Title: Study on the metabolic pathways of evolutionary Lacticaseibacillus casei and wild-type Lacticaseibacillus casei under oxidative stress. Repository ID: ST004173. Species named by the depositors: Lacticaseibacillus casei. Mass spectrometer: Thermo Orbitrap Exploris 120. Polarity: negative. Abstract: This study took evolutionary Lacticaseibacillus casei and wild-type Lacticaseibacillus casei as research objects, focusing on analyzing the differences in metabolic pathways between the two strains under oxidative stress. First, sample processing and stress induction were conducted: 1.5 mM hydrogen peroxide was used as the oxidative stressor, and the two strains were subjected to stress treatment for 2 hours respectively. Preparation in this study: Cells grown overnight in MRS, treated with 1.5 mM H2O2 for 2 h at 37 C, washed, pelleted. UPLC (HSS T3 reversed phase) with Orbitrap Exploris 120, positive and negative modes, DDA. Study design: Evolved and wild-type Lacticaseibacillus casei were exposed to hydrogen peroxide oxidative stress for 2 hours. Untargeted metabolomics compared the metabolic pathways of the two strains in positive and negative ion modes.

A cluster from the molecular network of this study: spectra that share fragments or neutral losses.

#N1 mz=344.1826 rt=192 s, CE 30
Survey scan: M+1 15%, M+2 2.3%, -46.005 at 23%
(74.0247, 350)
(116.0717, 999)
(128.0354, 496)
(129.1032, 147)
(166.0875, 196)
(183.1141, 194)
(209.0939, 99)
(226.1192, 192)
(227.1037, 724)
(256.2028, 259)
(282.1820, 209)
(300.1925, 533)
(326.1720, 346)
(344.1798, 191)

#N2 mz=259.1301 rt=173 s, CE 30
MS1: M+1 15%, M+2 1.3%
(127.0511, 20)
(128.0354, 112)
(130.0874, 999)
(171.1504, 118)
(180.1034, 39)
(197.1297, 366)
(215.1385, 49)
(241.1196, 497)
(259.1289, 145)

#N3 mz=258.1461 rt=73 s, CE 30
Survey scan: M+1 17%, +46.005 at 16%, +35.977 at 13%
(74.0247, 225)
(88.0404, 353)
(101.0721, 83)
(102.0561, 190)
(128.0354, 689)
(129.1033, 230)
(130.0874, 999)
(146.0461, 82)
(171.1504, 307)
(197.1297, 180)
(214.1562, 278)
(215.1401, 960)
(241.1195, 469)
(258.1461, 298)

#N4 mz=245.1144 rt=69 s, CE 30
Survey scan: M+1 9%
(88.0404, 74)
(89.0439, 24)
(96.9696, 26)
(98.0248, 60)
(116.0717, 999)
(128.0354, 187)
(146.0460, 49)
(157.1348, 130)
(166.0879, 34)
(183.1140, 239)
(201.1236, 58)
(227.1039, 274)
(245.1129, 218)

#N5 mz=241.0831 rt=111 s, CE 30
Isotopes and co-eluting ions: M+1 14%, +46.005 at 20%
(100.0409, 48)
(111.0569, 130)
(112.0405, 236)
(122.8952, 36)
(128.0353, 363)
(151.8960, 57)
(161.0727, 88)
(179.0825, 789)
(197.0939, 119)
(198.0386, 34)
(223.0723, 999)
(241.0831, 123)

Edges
N2 - N4: 14.0157 (+CH2)
N1 - N4: 99.0682 (+C5H9NO)
N2 - N5: 18.0471 (+CH6)
N2 - N3: 0.9841 (+O -HN)

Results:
N4: Formula C10H18N2O5, ion [M-H]-. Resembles Val-Glu (CC(C)C(N)C(=O)NC(CCC(=O)O)C(=O)O) but not peak for peak; possibly an isomer.
N2: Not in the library, but it fragments like 2-(3-carboxypropanoylamino)-3-methylpentanoic acid (CCC(C)C(NC(=O)CCC(=O)O)C(=O)O) offset by +29.0265 = +CH3N. 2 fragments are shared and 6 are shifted. That gives C11H20N2O5 ([M-H]-). Treat the relationship as a lead only.
N1: Composition C15H26N3O6-; not identified further.
N5: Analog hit: Val-Glu | CC(C)C(N)C(=O)NC(CCC(=O)O)C(=O)O | [M-H]- | delta -4.0313 | -H4. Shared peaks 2, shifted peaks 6. Formula C10H14N2O5, [M-H]-. The link is tentative.
N3: Composition C11H20N3O4-; not identified further.
